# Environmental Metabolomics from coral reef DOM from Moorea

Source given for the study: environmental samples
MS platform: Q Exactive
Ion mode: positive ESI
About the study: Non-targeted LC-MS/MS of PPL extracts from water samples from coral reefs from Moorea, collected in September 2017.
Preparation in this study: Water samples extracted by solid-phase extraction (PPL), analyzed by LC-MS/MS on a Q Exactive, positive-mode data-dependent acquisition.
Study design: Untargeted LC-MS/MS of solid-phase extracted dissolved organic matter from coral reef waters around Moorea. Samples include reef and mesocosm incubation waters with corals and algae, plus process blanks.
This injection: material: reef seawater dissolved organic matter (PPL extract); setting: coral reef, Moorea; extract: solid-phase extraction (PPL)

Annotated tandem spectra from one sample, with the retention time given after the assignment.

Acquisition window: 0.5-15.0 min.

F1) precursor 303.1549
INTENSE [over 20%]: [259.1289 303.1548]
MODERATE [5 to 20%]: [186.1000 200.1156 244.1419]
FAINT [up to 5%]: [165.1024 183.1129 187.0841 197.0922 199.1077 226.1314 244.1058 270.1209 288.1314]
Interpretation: Ion C13H23N2O6+, likely [M+H]+ of C13H22N2O6; structure open. Class: Carboxylic acids and derivatives. Observed at 0.8 min.
Ranked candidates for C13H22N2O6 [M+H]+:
- CN=C1CC(O)(CO)CC(NC(C(=O)O)C(C)O)=C1OC (39%)
- COC1=C(NCC(C)O)CC(O)(CO)CC1=NCC(=O)O (14%)
- Palythinol, COC1=C(NC(C)CO)CC(O)(CO)CC1=NCC(=O)O (10%)
- not listed (37%)
Annotated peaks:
- 303.1548 = C13H23N2O6+ precursor
- 259.1289 = C11H19N2O5+ (loss of C2H4O)
- 199.1077 = C9H15N2O3+
- 197.0922 = C9H13N2O3+
- 183.1129 = C9H15N2O2+
- 165.1024 = C9H13N2O+

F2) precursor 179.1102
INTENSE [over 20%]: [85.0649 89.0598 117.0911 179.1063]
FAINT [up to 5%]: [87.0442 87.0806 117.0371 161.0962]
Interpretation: C8H19O2S+ fits the precursor and fragments; [M+H]+ of C8H18O2S. Structure not assigned. Observed at 1.0 min.
Annotated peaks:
- 117.0911 = C6H13O2+ (loss of C2H6S)
- 85.0649 = C5H9O+ (loss of C3H10OS)

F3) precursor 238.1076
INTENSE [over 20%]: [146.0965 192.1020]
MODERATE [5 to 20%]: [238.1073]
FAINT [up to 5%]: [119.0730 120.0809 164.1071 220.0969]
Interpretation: Ion C12H16NO4+, likely [M+H]+ of C12H15NO4; structure open. Class: Carboxylic acids and derivatives. Observed at 2.1 min.
Ranked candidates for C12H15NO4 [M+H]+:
- 1-carboxyethylphenylalanine, CC(NC(Cc1ccccc1)C(=O)O)C(=O)O (30%)
- not listed (70%)
Annotated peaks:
- 238.1073 = C12H16NO4+ precursor
- 192.1020 = C11H14NO2+ (loss of CH2O2)
- 146.0965 = C10H12N+ (loss of C2H4O4)
- 120.0809 = C8H10N+

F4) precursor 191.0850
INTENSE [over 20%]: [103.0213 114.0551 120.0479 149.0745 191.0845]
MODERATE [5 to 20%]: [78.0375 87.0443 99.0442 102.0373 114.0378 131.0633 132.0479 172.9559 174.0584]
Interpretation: Ion C7H15N2O2S+, likely [M+H]+ of C7H14N2O2S; structure open. Class: Carboxylic acids and derivatives. Observed at 1.1 min.
Ranked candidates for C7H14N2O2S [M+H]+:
- S-[2-(3-aminopropanoylamino)ethyl] ethanethioate, CC(=O)SCCNC(=O)CCN (28%)
- CC(=O)NCCC(=O)SCCN (in silico) (4%)
- not listed (68%)
Annotated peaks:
- 191.0845 = C7H15N2O2S+ precursor
- 174.0584 = C7H12NO2S+ (loss of NH3)
- 149.0745 = C5H13N2OS+ (loss of C2H2O)
- 132.0479 = C5H10NOS+ (loss of C2H5NO)
- 131.0633 = C5H11N2S+ (loss of C2H4O2)
- 120.0479 = C4H10NOS+ (loss of C3H5NO)
- 114.0551 = C5H8NO2+ (loss of C2H7NS)
- 114.0378 = C5H8NS+ (loss of C2H7NO2)
- 103.0213 = C4H7OS+ (loss of C3H8N2O)
- 102.0373 = C4H8NS+ (loss of C3H7NO2)
- 99.0442 = C5H7O2+ (loss of C2H8N2S)
- 87.0443 = C4H7O2+
- 78.0375 = C2H8NS+

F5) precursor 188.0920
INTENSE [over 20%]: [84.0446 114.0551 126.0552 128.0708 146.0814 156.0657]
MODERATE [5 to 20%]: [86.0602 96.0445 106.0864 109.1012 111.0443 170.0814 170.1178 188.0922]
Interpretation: Composition C8H14NO4+; not identified further. Class: Organooxygen compounds. Observed at 1.6 min.
Annotated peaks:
- 188.0922 = C8H14NO4+ precursor
- 170.0814 = C8H12NO3+ (loss of H2O)
- 156.0657 = C7H10NO3+ (loss of CH4O)
- 146.0814 = C6H12NO3+ (loss of C2H2O)
- 128.0708 = C6H10NO2+ (loss of C2H4O2)
- 126.0552 = C6H8NO2+ (loss of C2H6O2)
- 114.0551 = C5H8NO2+ (loss of C3H6O2)
- 111.0443 = C6H7O2+ (loss of C2H7NO2)
- 106.0864 = C4H12NO2+ (loss of C4H2O2)
- 96.0445 = C5H6NO+ (loss of C3H8O3)
- 86.0602 = C4H8NO+
- 84.0446 = C4H6NO+

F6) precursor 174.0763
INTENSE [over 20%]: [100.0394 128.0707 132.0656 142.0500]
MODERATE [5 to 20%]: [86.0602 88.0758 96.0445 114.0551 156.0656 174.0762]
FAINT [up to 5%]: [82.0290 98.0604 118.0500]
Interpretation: Ion C7H12NO4+, likely [M+H]+ of C7H11NO4; structure open. Class: Carboxylic acids and derivatives. Observed at 1.4 min.
Annotated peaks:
- 174.0762 = C7H12NO4+ precursor
- 156.0656 = C7H10NO3+ (loss of H2O)
- 142.0500 = C6H8NO3+ (loss of CH4O)
- 132.0656 = C5H10NO3+ (loss of C2H2O)
- 128.0707 = C6H10NO2+ (loss of CH2O2)
- 114.0551 = C5H8NO2+ (loss of C2H4O2)
- 100.0394 = C4H6NO2+ (loss of C3H6O2)
- 96.0445 = C5H6NO+ (loss of C2H6O3)
- 88.0758 = C4H10NO+ (loss of C3H2O3)
- 86.0602 = C4H8NO+ (loss of C3H4O3)

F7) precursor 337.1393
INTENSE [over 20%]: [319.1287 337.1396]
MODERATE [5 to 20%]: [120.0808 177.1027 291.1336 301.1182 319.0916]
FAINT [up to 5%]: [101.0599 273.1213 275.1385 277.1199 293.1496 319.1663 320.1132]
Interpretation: Composition C16H21N2O6+; not identified further. Observed at 2.4 min.
Annotated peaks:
- 337.1396 = C16H21N2O6+ precursor
- 320.1132 = C16H18NO6+ (loss of NH3)
- 319.1287 = C16H19N2O5+ (loss of H2O)
- 301.1182 = C16H17N2O4+ (loss of 2 H2O)
- 293.1496 = C15H21N2O4+ (loss of CO2)
- 291.1336 = C15H19N2O4+ (loss of CH2O2)
- 275.1385 = C15H19N2O3+ (loss of CH2O3)
- 273.1213 = C12H19NO6+•
- 177.1027 = C10H13N2O+
- 120.0808 = C8H10N+
- 101.0599 = C5H9O2+

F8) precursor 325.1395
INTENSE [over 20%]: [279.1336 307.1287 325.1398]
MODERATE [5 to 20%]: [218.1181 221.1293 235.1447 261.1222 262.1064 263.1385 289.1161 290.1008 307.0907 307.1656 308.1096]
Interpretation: Composition C15H21N2O6+; not identified further. Observed at 2.5 min.
Annotated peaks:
- 325.1398 = C15H21N2O6+ precursor
- 307.1287 = C15H19N2O5+ (loss of H2O)
- 279.1336 = C14H19N2O4+ (loss of CH2O2)
- 263.1385 = C14H19N2O3+ (loss of CH2O3)
- 235.1447 = C13H19N2O2+ (loss of C2H2O4)
- 221.1293 = C12H17N2O2+
- 218.1181 = C13H16NO2+

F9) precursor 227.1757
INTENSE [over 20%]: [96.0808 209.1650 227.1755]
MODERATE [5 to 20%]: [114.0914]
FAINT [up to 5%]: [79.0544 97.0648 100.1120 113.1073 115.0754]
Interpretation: Composition C12H23N2O2+; not identified further. Observed at 2.4 min.
Annotated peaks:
- 227.1755 = C12H23N2O2+ precursor
- 209.1650 = C12H21N2O+ (loss of H2O)
- 115.0754 = C6H11O2+
- 114.0914 = C6H12NO+
- 113.1073 = C6H13N2+
- 96.0808 = C6H10N+
- 79.0544 = C6H7+

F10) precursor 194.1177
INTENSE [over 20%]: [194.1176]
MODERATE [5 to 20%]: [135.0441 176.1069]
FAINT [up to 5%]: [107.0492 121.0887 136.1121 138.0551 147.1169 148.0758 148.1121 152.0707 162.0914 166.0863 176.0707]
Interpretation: Ion C11H16NO2+, likely [M+H]+ of C11H15NO2; structure open. Observed at 1.9 min.
Ranked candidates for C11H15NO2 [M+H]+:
- 2-phenyl-2-(propylamino)acetic acid, CCCNC(C(=O)O)c1ccccc1 (14%)
- 2-phenyl-2-(trimethylazaniumyl)acetate, C[N+](C)(C)C(C(=O)[O-])c1ccccc1 (7%)
- not listed (79%)
Annotated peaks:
- 194.1176 = C11H16NO2+ precursor
- 176.1069 = C11H14NO+ (loss of H2O)
- 166.0863 = C9H12NO2+ (loss of C2H4)
- 162.0914 = C10H12NO+ (loss of CH4O)
- 152.0707 = C8H10NO2+ (loss of C3H6)
- 148.1121 = C10H14N+ (loss of CH2O2)
- 148.0758 = C9H10NO+ (loss of C2H6O)
- 138.0551 = C7H8NO2+ (loss of C4H8)
- 136.1121 = C9H14N+ (loss of C2H2O2)
- 135.0441 = C8H7O2+ (loss of C3H9N)
- 121.0887 = C8H11N+•
- 107.0492 = C7H7O+ (loss of C4H9NO)

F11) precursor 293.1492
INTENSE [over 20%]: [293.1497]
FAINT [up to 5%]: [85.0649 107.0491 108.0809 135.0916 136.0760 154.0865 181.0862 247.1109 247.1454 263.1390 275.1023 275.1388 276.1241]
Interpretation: Composition C15H21N2O4+; not identified further. Observed at 2.4 min.
Annotated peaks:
- 293.1497 = C15H21N2O4+ precursor
- 276.1241 = C15H18NO4+ (loss of NH3)
- 275.1388 = C15H19N2O3+ (loss of H2O)
- 263.1390 = C14H19N2O3+ (loss of CH2O)
- 181.0862 = C10H13O3+
- 154.0865 = C8H12NO2+
- 136.0760 = C8H10NO+
- 135.0916 = C8H11N2+
- 108.0809 = C7H10N+
- 107.0491 = C7H7O+
- 85.0649 = C5H9O+

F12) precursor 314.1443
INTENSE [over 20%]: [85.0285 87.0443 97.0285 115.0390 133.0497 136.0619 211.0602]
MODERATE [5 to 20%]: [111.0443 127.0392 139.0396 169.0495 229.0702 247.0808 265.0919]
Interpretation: Ion C11H24NO9+, likely [M+NH4]+ of C11H20O9; structure open. Class: Organooxygen compounds. Observed at 0.9 min.
Annotated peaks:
- 265.0919 = C10H17O8+ (loss of CH7NO)
- 247.0808 = C10H15O7+ (loss of CH9NO2)
- 229.0702 = C10H13O6+ (loss of CH11NO3)
- 211.0602 = C10H11O5+
- 169.0495 = C8H9O4+
- 139.0396 = C7H7O3+
- 133.0497 = C5H9O4+
- 127.0392 = C6H7O3+
- 115.0390 = C5H7O3+
- 111.0443 = C6H7O2+
- 97.0285 = C5H5O2+
- 87.0443 = C4H7O2+
- 85.0285 = C4H5O2+

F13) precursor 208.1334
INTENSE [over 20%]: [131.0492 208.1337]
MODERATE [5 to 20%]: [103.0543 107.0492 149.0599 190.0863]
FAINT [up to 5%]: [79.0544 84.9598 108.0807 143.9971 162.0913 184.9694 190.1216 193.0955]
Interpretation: Composition C12H18NO2+; not identified further. Observed at 1.8 min.
Annotated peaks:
- 208.1337 = C12H18NO2+ precursor
- 162.0913 = C10H12NO+ (loss of C2H6O)
- 149.0599 = C9H9O2+ (loss of C3H9N)
- 131.0492 = C9H7O+ (loss of C3H11NO)
- 107.0492 = C7H7O+
- 103.0543 = C8H7+
- 79.0544 = C6H7+

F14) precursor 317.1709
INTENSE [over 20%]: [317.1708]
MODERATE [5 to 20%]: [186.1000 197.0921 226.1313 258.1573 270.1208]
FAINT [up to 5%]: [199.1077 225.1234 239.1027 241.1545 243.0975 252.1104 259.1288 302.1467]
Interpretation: Ion C14H25N2O6+, likely [M+H]+ of C14H24N2O6; structure open. Class: Carboxylic acids and derivatives. Observed at 1.7 min.
Annotated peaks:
- 317.1708 = C14H25N2O6+ precursor
- 302.1467 = C13H22N2O6+•
- 270.1208 = C12H18N2O5+•
- 259.1288 = C11H19N2O5+ (loss of C3H6O)
- 252.1104 = C12H16N2O4+•
- 243.0975 = C10H15N2O5+ (loss of C4H10O)
- 241.1545 = C12H21N2O3+ (loss of C2H4O3)
- 239.1027 = C11H15N2O4+ (loss of C3H10O2)
- 226.1313 = C11H18N2O3+•
- 225.1234 = C11H17N2O3+ (loss of C3H8O3)
- 199.1077 = C9H15N2O3+
- 197.0921 = C9H13N2O3+

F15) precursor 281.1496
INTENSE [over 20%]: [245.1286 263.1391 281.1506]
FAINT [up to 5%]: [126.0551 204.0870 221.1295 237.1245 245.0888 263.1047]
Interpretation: Composition C14H21N2O4+; not identified further. Observed at 0.7 min.
Ranked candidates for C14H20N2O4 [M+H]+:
- NCCCC(NC(Cc1ccccc1)C(=O)O)C(=O)O (16%)
- 2,5-bis(propylamino)terephthalic acid, CCCNc1cc(C(=O)O)c(NCCC)cc1C(=O)O (9%)
- not listed (75%)
Annotated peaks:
- 281.1506 = C14H21N2O4+ precursor
- 263.1391 = C14H19N2O3+ (loss of H2O)
- 245.1286 = C14H17N2O2+ (loss of 2 H2O)
- 221.1295 = C12H17N2O2+ (loss of C2H4O2)
- 126.0551 = C6H8NO2+

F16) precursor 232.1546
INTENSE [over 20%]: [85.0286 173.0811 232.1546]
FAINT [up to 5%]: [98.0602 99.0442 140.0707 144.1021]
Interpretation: Level 3: CAR 4:0 | C11H21NO4 | [M+H]+. Observed at 2.0 min.
Annotated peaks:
- 232.1546 = C11H22NO4+ precursor
- 173.0811 = C8H13O4+ (loss of C3H9N)
- 85.0286 = C4H5O2+

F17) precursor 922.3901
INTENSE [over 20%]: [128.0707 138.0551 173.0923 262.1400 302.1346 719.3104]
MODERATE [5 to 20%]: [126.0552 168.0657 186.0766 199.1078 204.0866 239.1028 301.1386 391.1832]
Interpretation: [M+H]+ of C37H59N7O20. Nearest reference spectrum (NAG)(anNAM)-AemA, OC1C(O)C(CO)OC(OC2C3COC(O3)C(NC(C)=O)C2OC(C)C(=O)NC(C)C(=O)NC(CCC(=O)NC(CCCC(N)C(=O)O)C(=O)NC(C)C(=O)O)C(=O)O)C1NC(C)=O; the fit is partial, so an isomer is as likely. Compound class: Organic acids and derivatives / Carboxylic acids and derivatives. Observed at 2.5 min.
Annotated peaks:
- 391.1832 = C15H27N4O8+
- 302.1346 = C12H20N3O6+
- 262.1400 = C10H20N3O5+
- 239.1028 = C11H15N2O4+
- 204.0866 = C8H14NO5+
- 199.1078 = C9H15N2O3+
- 173.0923 = C7H13N2O3+
- 168.0657 = C8H10NO3+
- 138.0551 = C7H8NO2+
- 128.0707 = C6H10NO2+
- 126.0552 = C6H8NO2+

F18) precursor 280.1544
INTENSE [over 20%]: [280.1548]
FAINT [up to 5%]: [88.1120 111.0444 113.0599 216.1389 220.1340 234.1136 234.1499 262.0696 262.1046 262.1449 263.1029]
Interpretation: Composition C15H22NO4+; not identified further. Observed at 1.2 min.
Annotated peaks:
- 280.1548 = C15H22NO4+ precursor
- 262.1449 = C15H20NO3+ (loss of H2O)
- 234.1499 = C14H20NO2+ (loss of CH2O2)
- 234.1136 = C13H16NO3+ (loss of C2H6O)
- 220.1340 = C13H18NO2+ (loss of C2H4O2)
- 216.1389 = C14H18NO+ (loss of CH2O2 + H2O)
- 113.0599 = C6H9O2+
- 111.0444 = C6H7O2+
- 88.1120 = C5H14N+

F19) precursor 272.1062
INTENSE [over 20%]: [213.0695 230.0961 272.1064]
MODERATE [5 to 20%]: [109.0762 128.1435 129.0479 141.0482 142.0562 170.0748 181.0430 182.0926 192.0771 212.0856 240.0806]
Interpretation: Ion C11H18N3O3S+, likely [M+H]+ of C11H17N3O3S; structure open. Class: Carboxylic acids and derivatives. Observed at 1.6 min.
Ranked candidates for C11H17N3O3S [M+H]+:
- COC(=O)C(Cc1c(SC)ncn1C)NC(C)=O (in silico) (11%)
- not listed (89%)
Annotated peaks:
- 272.1064 = C11H18N3O3S+ precursor
- 240.0806 = C10H14N3O2S+ (loss of CH4O)
- 230.0961 = C9H16N3O2S+ (loss of C2H2O)
- 213.0695 = C9H13N2O2S+ (loss of C2H5NO)
- 212.0856 = C9H14N3OS+ (loss of C2H4O2)
- 192.0771 = C9H10N3O2+ (loss of C2H8OS)
- 182.0926 = C8H12N3O2+ (loss of C3H6OS)
- 181.0430 = C8H9N2OS+ (loss of C3H9NO2)
- 170.0748 = C7H12N3S+
- 141.0482 = C6H9N2S+
- 129.0479 = C5H9N2S+
- 128.1435 = C8H18N+
- 109.0762 = C6H9N2+

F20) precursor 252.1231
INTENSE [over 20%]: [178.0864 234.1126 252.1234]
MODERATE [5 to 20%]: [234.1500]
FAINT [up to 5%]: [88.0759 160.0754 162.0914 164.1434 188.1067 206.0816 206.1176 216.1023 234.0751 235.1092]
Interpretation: Ion C13H18NO4+, likely [M+H]+ of C13H17NO4; structure open. Observed at 2.2 min.
Annotated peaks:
- 252.1234 = C13H18NO4+ precursor
- 234.1126 = C13H16NO3+ (loss of H2O)
- 216.1023 = C13H14NO2+ (loss of 2 H2O)
- 206.1176 = C12H16NO2+ (loss of CH2O2)
- 206.0816 = C11H12NO3+ (loss of C2H6O)
- 178.0864 = C10H12NO2+ (loss of C3H6O2)

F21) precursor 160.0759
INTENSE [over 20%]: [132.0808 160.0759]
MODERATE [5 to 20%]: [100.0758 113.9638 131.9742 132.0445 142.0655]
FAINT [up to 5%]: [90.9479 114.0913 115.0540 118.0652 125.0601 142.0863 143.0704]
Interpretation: Composition C10H10NO+; not identified further. Observed at 2.0 min.
Annotated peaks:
- 160.0759 = C10H10NO+ precursor
- 142.0655 = C10H8N+ (loss of H2O)
- 132.0808 = C9H10N+ (loss of CO)
- 132.0445 = C8H6NO+ (loss of C2H4)
- 118.0652 = C8H8N+ (loss of C2H2O)
- 115.0540 = C9H7+ (loss of CH3NO)

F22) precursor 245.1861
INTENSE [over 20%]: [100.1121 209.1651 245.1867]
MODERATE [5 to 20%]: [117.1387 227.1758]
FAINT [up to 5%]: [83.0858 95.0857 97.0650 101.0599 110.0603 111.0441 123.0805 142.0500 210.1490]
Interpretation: Ion C12H25N2O3+, likely [M+H]+ of C12H24N2O3; structure open. Observed at 2.0 min.
Ranked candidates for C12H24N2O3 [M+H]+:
- 6-(6-aminohexylamino)-6-oxohexanoic acid, NCCCCCCNC(=O)CCCCC(=O)O (in silico) (22%)
- not listed (78%)
Annotated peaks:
- 245.1867 = C12H25N2O3+ precursor
- 227.1758 = C12H23N2O2+ (loss of H2O)
- 209.1651 = C12H21N2O+ (loss of 2 H2O)
- 117.1387 = C6H17N2+
- 100.1121 = C6H14N+
- 83.0858 = C6H11+

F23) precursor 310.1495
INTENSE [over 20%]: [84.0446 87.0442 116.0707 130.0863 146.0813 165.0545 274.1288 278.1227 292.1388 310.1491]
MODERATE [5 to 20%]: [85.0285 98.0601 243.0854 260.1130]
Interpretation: Composition C12H24NO8+; not identified further. Observed at 0.8 min.
Annotated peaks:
- 310.1491 = C12H24NO8+ precursor
- 292.1388 = C12H22NO7+ (loss of H2O)
- 278.1227 = C11H20NO7+ (loss of CH4O)
- 274.1288 = C12H20NO6+ (loss of 2 H2O)
- 260.1130 = C11H18NO6+ (loss of CH6O2)
- 165.0545 = C9H9O3+
- 146.0813 = C6H12NO3+
- 130.0863 = C6H12NO2+
- 116.0707 = C5H10NO2+
- 98.0601 = C5H8NO+
- 87.0442 = C4H7O2+
- 85.0285 = C4H5O2+
- 84.0446 = C4H6NO+

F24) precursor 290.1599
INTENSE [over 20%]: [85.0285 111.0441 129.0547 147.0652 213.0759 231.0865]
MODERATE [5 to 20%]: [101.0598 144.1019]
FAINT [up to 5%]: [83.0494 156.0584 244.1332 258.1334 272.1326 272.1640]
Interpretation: Level 3: CAR 6:1;O2 | C13H23NO6 | [M+H]+. Observed at 0.7 min.
Annotated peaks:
- 258.1334 = C12H20NO5+ (loss of CH4O)
- 231.0865 = C10H15O6+ (loss of C3H9N)
- 213.0759 = C10H13O5+ (loss of C3H11NO)
- 147.0652 = C6H11O4+
- 144.1019 = C7H14NO2+
- 129.0547 = C6H9O3+
- 111.0441 = C6H7O2+
- 101.0598 = C5H9O2+
- 85.0285 = C4H5O2+
- 83.0494 = C5H7O+
